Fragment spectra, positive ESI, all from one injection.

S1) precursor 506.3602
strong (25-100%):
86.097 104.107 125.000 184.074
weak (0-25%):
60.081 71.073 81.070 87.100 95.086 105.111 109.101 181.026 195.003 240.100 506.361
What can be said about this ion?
C26H53NO6P+; most likely C26H52NO6P as [M+H]+. No structure assigned. Likely class: Glycerophospholipids. Confidence 0.93. Retention time: 324 s.
Peaks:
  506.361 = C26H53NO6P+ (precursor)
  240.100 = C8H19NO5P+
  184.074 = C5H15NO4P+
  181.026 = C5H10O5P+
  125.000 = C2H6O4P+
  104.107 = C5H14NO+
  86.097 = C5H12N+
  60.081 = C3H10N+

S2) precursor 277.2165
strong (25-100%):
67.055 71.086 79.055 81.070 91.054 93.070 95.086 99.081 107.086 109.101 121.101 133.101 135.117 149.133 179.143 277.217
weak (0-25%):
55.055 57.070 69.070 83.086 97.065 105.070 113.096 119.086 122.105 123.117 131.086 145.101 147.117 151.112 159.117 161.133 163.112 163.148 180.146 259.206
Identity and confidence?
The ion is C18H29O2+. Possibly formed in the source. Confidence 1.00. Retention time: 324 s.
Peaks:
  277.217 = C18H29O2+ (precursor)
  259.206 = C18H27O+ (loss of H2O)
  179.143 = C12H19O+ (loss of C6H10O)
  163.148 = C12H19+
  163.112 = C11H15O+
  161.133 = C12H17+
  159.117 = C12H15+
  151.112 = C10H15O+
  149.133 = C11H17+
  147.117 = C11H15+
  145.101 = C11H13+
  135.117 = C10H15+
  133.101 = C10H13+
  131.086 = C10H11+
  123.117 = C9H15+
  119.086 = C9H11+
  113.096 = C7H13O+
  109.101 = C8H13+
  107.086 = C8H11+
  105.070 = C8H9+
  99.081 = C6H11O+
  97.065 = C6H9O+
  95.086 = C7H11+
  93.070 = C7H9+
  91.054 = C7H7+
  83.086 = C6H11+
  81.070 = C6H9+
  79.055 = C6H7+
  71.086 = C5H11+
  69.070 = C5H9+
  67.055 = C5H7+
  57.070 = C4H9+
  55.055 = C4H7+

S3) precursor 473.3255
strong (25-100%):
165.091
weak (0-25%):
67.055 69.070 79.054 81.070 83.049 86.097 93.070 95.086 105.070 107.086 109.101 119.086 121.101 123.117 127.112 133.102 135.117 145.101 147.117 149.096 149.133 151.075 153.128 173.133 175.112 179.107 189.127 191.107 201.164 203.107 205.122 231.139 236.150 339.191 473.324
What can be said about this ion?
The ion is C29H45O5+. Likely class: Prenol lipids. Confidence 1.00. Retention time: 325 s.
Peaks:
  473.324 = C29H45O5+ (precursor)
  231.139 = C15H19O2+
  205.122 = C13H17O2+
  203.107 = C13H15O2+
  201.164 = C15H21+
  191.107 = C12H15O2+
  189.127 = C13H17O+
  179.107 = C11H15O2+
  175.112 = C12H15O+
  173.133 = C13H17+
  165.091 = C10H13O2+
  153.128 = C10H17O+
  151.075 = C9H11O2+
  149.133 = C11H17+
  149.096 = C10H13O+
  147.117 = C11H15+
  145.101 = C11H13+
  135.117 = C10H15+
  133.102 = C10H13+
  127.112 = C8H15O+
  123.117 = C9H15+
  119.086 = C9H11+
  109.101 = C8H13+
  107.086 = C8H11+
  105.070 = C8H9+
  95.086 = C7H11+
  93.070 = C7H9+
  83.049 = C5H7O+
  81.070 = C6H9+
  79.054 = C6H7+
  69.070 = C5H9+
  67.055 = C5H7+
Possible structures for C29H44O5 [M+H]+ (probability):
  5% COc1cc(C)c(OC)c(CC=C(C)CC(O)C=C(C)CCCC(C)C(=O)CC2OC2(C)C)c1
  4% COc1cc(C)c(OC)c(CC=C(C)CC(=O)C=C(C)CCCC(C)C(=O)CCC(C)(C)O)c1
  4% COc1cc(C)c(OC)c(CC=C(C)CC(O)C=C(C)CCC=C(C)C2CC(O)C(C)(C)O2)c1
  3% COc1cc(C)c(OC)c(CC=C(C)CC(=O)CC2(C)CCCC2(C)C(=O)CCC(C)(C)O)c1
  3% COc1cc(C)c(OC)c(CC=C(C)CC(=O)C=C(C)CCC=C(C)CCC(O)C(C)(C)O)c1
  81% not listed

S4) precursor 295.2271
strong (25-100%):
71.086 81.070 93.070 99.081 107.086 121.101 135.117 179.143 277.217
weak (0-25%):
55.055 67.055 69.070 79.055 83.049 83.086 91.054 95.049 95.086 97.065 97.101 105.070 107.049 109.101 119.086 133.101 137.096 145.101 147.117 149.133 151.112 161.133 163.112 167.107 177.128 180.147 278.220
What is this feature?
[M+H]+ of FA 18:3;O, C18H30O3; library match, given at the level the spectrum supports. (fatty acid). Retention time: 325 s.
Peaks:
  277.217 = C18H29O2+ (loss of H2O)
  179.143 = C12H19O+
  177.128 = C12H17O+
  163.112 = C11H15O+
  161.133 = C12H17+
  151.112 = C10H15O+
  149.133 = C11H17+
  147.117 = C11H15+
  145.101 = C11H13+
  137.096 = C9H13O+
  135.117 = C10H15+
  133.101 = C10H13+
  119.086 = C9H11+
  109.101 = C8H13+
  107.086 = C8H11+
  107.049 = C7H7O+
  105.070 = C8H9+
  99.081 = C6H11O+
  97.101 = C7H13+
  97.065 = C6H9O+
  95.086 = C7H11+
  95.049 = C6H7O+
  93.070 = C7H9+
  91.054 = C7H7+
  83.086 = C6H11+
  83.049 = C5H7O+
  81.070 = C6H9+
  79.055 = C6H7+
  71.086 = C5H11+
  69.070 = C5H9+
  67.055 = C5H7+
  55.055 = C4H7+

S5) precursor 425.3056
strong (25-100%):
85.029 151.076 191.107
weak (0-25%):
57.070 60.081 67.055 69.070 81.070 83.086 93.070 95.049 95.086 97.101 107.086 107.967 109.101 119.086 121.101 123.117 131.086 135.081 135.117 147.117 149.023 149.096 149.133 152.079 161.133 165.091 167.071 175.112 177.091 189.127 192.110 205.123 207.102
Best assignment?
The ion is best explained as C28H41O3+. Retention time: 326 s.
Peaks:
  207.102 = C12H15O3+
  205.123 = C13H17O2+
  191.107 = C12H15O2+
  189.127 = C13H17O+
  177.091 = C11H13O2+
  175.112 = C12H15O+
  167.071 = C9H11O3+
  165.091 = C10H13O2+
  161.133 = C12H17+
  151.076 = C9H11O2+
  149.133 = C11H17+
  149.096 = C10H13O+
  149.023 = C8H5O3+
  147.117 = C11H15+
  135.117 = C10H15+
  135.081 = C9H11O+
  131.086 = C10H11+
  123.117 = C9H15+
  119.086 = C9H11+
  109.101 = C8H13+
  107.086 = C8H11+
  97.101 = C7H13+
  95.086 = C7H11+
  95.049 = C6H7O+
  93.070 = C7H9+
  85.029 = C4H5O2+
  83.086 = C6H11+
  81.070 = C6H9+
  69.070 = C5H9+
  67.055 = C5H7+
  57.070 = C4H9+

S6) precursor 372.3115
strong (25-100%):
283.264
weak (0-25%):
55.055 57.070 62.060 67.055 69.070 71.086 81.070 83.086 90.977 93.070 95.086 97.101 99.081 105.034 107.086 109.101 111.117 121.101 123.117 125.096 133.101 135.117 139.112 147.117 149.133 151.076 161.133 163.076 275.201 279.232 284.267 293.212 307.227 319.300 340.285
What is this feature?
The ion is C21H42NO4+. Confidence 0.98. Retention time: 327 s.
Peaks:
  340.285 = C20H38NO3+ (loss of CH4O)
  283.264 = C18H35O2+ (loss of C3H7NO2)
  163.076 = C10H11O2+
  135.117 = C10H15+
  133.101 = C10H13+
  125.096 = C8H13O+
  123.117 = C9H15+
  109.101 = C8H13+
  107.086 = C8H11+
  99.081 = C6H11O+
  97.101 = C7H13+
  95.086 = C7H11+
  93.070 = C7H9+
  83.086 = C6H11+
  81.070 = C6H9+
  71.086 = C5H11+
  69.070 = C5H9+
  67.055 = C5H7+
  62.060 = C2H8NO+
  57.070 = C4H9+
  55.055 = C4H7+

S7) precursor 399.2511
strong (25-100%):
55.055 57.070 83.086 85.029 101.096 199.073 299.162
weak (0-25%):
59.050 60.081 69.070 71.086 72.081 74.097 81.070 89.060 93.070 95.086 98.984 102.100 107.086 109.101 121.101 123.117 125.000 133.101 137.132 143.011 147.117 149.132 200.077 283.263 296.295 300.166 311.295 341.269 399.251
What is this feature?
Best structure, with high confidence: Tri(butoxyethyl)phosphate, CCCCOCCOP(=O)(OCCOCCCC)OCCOCCCC (C18H39O7P, [M+H]+). Likely class: Organic phosphoric acids and derivatives. Confidence 0.92. Retention time: 328 s.
Peaks:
  399.251 = C18H40O7P+ (precursor)
  299.162 = C12H28O6P+
  199.073 = C6H16O5P+
  143.011 = C2H8O5P+
  125.000 = C2H6O4P+
  123.117 = C9H15+
  109.101 = C8H13+
  101.096 = C6H13O+
  98.984 = H4O4P+
  95.086 = C7H11+
  85.029 = C4H5O2+
  83.086 = C6H11+
  81.070 = C6H9+
  59.050 = C3H7O+
  57.070 = C4H9+
  55.055 = C4H7+
Possible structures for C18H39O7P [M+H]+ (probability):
  92% Tri(butoxyethyl)phosphate, CCCCOCCOP(=O)(OCCOCCCC)OCCOCCCC
  8% not listed

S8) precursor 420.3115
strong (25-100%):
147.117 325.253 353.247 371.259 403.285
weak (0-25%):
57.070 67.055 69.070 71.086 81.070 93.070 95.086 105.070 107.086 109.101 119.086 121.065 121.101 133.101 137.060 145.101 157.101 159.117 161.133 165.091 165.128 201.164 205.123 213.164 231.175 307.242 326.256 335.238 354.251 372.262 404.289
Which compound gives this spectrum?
The ion is C25H42NO4+. Likely class: Steroids and steroid derivatives. Confidence 1.00. Retention time: 328 s.
Peaks:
  403.285 = C25H39O4+ (loss of NH3)
  371.259 = C24H35O3+ (loss of CH7NO)
  353.247 = C24H33O2+ (loss of CH9NO2)
  335.238 = C24H31O+ (loss of CH11NO3)
  325.253 = C23H33O+ (loss of C2H9NO3)
  307.242 = C23H31+
  231.175 = C16H23O+
  213.164 = C16H21+
  205.123 = C13H17O2+
  201.164 = C15H21+
  165.128 = C11H17O+
  165.091 = C10H13O2+
  161.133 = C12H17+
  159.117 = C12H15+
  157.101 = C12H13+
  147.117 = C11H15+
  145.101 = C11H13+
  137.060 = C8H9O2+
  133.101 = C10H13+
  121.065 = C8H9O+
  119.086 = C9H11+
  109.101 = C8H13+
  107.086 = C8H11+
  105.070 = C8H9+
  95.086 = C7H11+
  93.070 = C7H9+
  81.070 = C6H9+
  71.086 = C5H11+
  69.070 = C5H9+
  67.055 = C5H7+
  57.070 = C4H9+

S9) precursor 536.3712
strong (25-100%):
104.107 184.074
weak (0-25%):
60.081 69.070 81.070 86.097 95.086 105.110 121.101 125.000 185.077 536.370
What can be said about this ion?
lysophosphatidylcholine; LPC 19:1; C27H54NO7P; [M+H]+. Double-bond position and branching are not determined. Retention time: 328 s.
Peaks:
  536.370 = C27H55NO7P+ (precursor)
  184.074 = C5H15NO4P+
  125.000 = C2H6O4P+
  104.107 = C5H14NO+
  86.097 = C5H12N+
  60.081 = C3H10N+

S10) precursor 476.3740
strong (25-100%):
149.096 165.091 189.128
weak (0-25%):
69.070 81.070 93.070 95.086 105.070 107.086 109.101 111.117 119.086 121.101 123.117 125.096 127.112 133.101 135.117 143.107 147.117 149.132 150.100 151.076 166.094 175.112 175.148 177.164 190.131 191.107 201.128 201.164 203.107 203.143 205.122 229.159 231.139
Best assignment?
The ion is C29H50NO4+. Likely class: Prenol lipids. Confidence 0.98. Retention time: 329 s.
Peaks:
  231.139 = C15H19O2+
  229.159 = C16H21O+
  205.122 = C13H17O2+
  203.143 = C14H19O+
  203.107 = C13H15O2+
  201.164 = C15H21+
  201.128 = C14H17O+
  191.107 = C12H15O2+
  189.128 = C13H17O+
  177.164 = C13H21+
  175.148 = C13H19+
  175.112 = C12H15O+
  165.091 = C10H13O2+
  151.076 = C9H11O2+
  149.132 = C11H17+
  149.096 = C10H13O+
  147.117 = C11H15+
  143.107 = C8H15O2+
  135.117 = C10H15+
  133.101 = C10H13+
  127.112 = C8H15O+
  125.096 = C8H13O+
  123.117 = C9H15+
  119.086 = C9H11+
  111.117 = C8H15+
  109.101 = C8H13+
  107.086 = C8H11+
  105.070 = C8H9+
  95.086 = C7H11+
  93.070 = C7H9+
  81.070 = C6H9+
  69.070 = C5H9+

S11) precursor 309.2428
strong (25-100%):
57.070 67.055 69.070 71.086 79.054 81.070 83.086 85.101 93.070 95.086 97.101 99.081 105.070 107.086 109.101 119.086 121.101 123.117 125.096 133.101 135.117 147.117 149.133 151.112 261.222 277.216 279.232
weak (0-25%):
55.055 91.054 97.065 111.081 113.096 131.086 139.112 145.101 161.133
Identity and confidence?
The ion is C19H33O3+. Confidence 1.00. Retention time: 329 s.
Peaks:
  279.232 = C18H31O2+ (loss of CH2O)
  277.216 = C18H29O2+ (loss of CH4O)
  261.222 = C18H29O+ (loss of CH4O2)
  161.133 = C12H17+
  151.112 = C10H15O+
  149.133 = C11H17+
  147.117 = C11H15+
  145.101 = C11H13+
  139.112 = C9H15O+
  135.117 = C10H15+
  133.101 = C10H13+
  131.086 = C10H11+
  125.096 = C8H13O+
  123.117 = C9H15+
  119.086 = C9H11+
  113.096 = C7H13O+
  111.081 = C7H11O+
  109.101 = C8H13+
  107.086 = C8H11+
  105.070 = C8H9+
  99.081 = C6H11O+
  97.101 = C7H13+
  97.065 = C6H9O+
  95.086 = C7H11+
  93.070 = C7H9+
  91.054 = C7H7+
  85.101 = C6H13+
  83.086 = C6H11+
  81.070 = C6H9+
  79.054 = C6H7+
  71.086 = C5H11+
  69.070 = C5H9+
  67.055 = C5H7+
  57.070 = C4H9+
  55.055 = C4H7+

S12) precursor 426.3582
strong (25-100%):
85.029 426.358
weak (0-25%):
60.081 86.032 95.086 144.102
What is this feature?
The ion is C25H48NO4+. Likely class: Fatty Acyls. Confidence 1.00. Retention time: 330 s.
Peaks:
  426.358 = C25H48NO4+ (precursor)
  85.029 = C4H5O2+
  60.081 = C3H10N+

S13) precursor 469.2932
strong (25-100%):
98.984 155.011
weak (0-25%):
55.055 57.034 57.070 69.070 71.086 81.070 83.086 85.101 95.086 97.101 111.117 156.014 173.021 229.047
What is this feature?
Lipid LPG O-16:1 (C22H45O8P, [M+H]+); chains and positions are not fixed. Confidence 0.93. Retention time: 331 s.
Peaks:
  229.047 = C6H14O7P+
  173.021 = C3H10O6P+
  155.011 = C3H8O5P+
  98.984 = H4O4P+
  97.101 = C7H13+
  83.086 = C6H11+
  69.070 = C5H9+
  57.070 = C4H9+
  57.034 = C3H5O+

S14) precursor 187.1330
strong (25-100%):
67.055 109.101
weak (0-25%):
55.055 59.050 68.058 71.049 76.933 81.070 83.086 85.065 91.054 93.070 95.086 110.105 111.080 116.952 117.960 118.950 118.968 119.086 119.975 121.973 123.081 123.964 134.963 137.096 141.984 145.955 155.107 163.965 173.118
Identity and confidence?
C10H19O3+; most likely C10H18O3 as [M+H]+. No structure assigned. Confidence 0.96. Retention time: 333 s.
Peaks:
  173.118 = C9H17O3+ (loss of CH2)
  155.107 = C9H15O2+ (loss of CH4O)
  137.096 = C9H13O+ (loss of CH6O2)
  119.086 = C9H11+ (loss of CH8O3)
  109.101 = C8H13+ (loss of C2H6O3)
  95.086 = C7H11+ (loss of C3H8O3)
  85.065 = C5H9O+
  83.086 = C6H11+
  81.070 = C6H9+
  71.049 = C4H7O+
  67.055 = C5H7+
  59.050 = C3H7O+
Possible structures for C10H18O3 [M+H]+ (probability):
  22% Methyl 9-oxononanoate, COC(=O)CCCCCCCC=O
  78% not listed

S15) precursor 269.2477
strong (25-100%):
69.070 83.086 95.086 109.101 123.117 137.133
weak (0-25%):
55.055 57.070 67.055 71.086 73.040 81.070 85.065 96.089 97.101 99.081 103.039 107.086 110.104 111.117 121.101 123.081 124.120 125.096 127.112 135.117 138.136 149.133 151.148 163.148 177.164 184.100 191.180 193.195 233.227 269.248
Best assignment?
C17H33O2+; most likely C17H32O2 as [M+H]+. No structure assigned. Confidence 0.86. Retention time: 333 s.
Peaks:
  269.248 = C17H33O2+ (precursor)
  233.227 = C17H29+ (loss of 2 H2O)
  193.195 = C14H25+ (loss of C3H8O2)
  191.180 = C14H23+ (loss of C3H10O2)
  151.148 = C11H19+
  137.133 = C10H17+
  135.117 = C10H15+
  127.112 = C8H15O+
  125.096 = C8H13O+
  123.117 = C9H15+
  123.081 = C8H11O+
  111.117 = C8H15+
  109.101 = C8H13+
  107.086 = C8H11+
  99.081 = C6H11O+
  97.101 = C7H13+
  95.086 = C7H11+
  85.065 = C5H9O+
  83.086 = C6H11+
  81.070 = C6H9+
  71.086 = C5H11+
  69.070 = C5H9+
  67.055 = C5H7+
  57.070 = C4H9+
  55.055 = C4H7+
Possible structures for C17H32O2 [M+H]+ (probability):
  16% CC(O)CC1C(C)(O)CCC2C(C)(C)CCCC21C
  84% not listed

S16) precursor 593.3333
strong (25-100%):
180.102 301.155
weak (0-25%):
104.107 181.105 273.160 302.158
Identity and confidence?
The ion is C33H45N4O6+. Likely class: Tetrapyrroles and derivatives. Confidence 1.00. Retention time: 336 s.
Peaks:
  301.155 = C17H21N2O3+
  180.102 = C10H14NO2+

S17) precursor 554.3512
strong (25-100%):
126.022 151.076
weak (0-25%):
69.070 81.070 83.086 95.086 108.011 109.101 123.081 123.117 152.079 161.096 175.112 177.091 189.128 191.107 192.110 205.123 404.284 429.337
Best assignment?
The ion is C30H52NO6S+. Likely class: Prenol lipids. Confidence 0.99. Retention time: 336 s.
Peaks:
  205.123 = C13H17O2+
  191.107 = C12H15O2+
  189.128 = C13H17O+
  177.091 = C11H13O2+
  175.112 = C12H15O+
  161.096 = C11H13O+
  151.076 = C9H11O2+
  126.022 = C2H8NO3S+
  95.086 = C7H11+
  81.070 = C6H9+

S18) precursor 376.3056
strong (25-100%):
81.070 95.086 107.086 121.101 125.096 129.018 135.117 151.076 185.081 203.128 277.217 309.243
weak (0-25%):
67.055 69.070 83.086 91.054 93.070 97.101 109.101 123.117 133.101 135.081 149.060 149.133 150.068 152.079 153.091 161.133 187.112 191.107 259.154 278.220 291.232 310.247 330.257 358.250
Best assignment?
C20H42NO5+; most likely C20H38O5 as [M+NH4]+. No structure assigned. Likely class: Fatty Acyls. Confidence 0.96. Retention time: 337 s.
Peaks:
  309.243 = C19H33O3+ (loss of CH9NO2)
  291.232 = C19H31O2+ (loss of CH11NO3)
  277.217 = C18H29O2+ (loss of C2H13NO3)
  203.128 = C10H19O4+
  191.107 = C12H15O2+
  187.112 = C13H15O+
  185.081 = C9H13O4+
  161.133 = C12H17+
  153.091 = C9H13O2+
  151.076 = C9H11O2+
  150.068 = C9H10O2+•
  149.133 = C11H17+
  149.060 = C9H9O2+
  135.117 = C10H15+
  135.081 = C9H11O+
  133.101 = C10H13+
  129.018 = C5H5O4+
  125.096 = C8H13O+
  123.117 = C9H15+
  109.101 = C8H13+
  107.086 = C8H11+
  97.101 = C7H13+
  95.086 = C7H11+
  93.070 = C7H9+
  91.054 = C7H7+
  83.086 = C6H11+
  81.070 = C6H9+
  69.070 = C5H9+
  67.055 = C5H7+
Possible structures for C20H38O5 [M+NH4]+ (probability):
  10% 9,10-dimethoxy-13-hydroxy-11-octadecenoic acid, CCCCCC(O)C=CC(OC)C(CCCCCCCC(=O)O)OC
  3% 9,12-dimethoxy-13-hydroxy-10-octadecenoic acid, CCCCCC(O)C(C=CC(CCCCCCCC(=O)O)OC)OC
  87% not listed

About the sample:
Sample origin: Mus musculus
Mass spectrometer: Q Exactive
Run details: method: C18 positive mode DDA Q Exactive; material: feces
Study: Maternal Infant Mouse Antibiotics
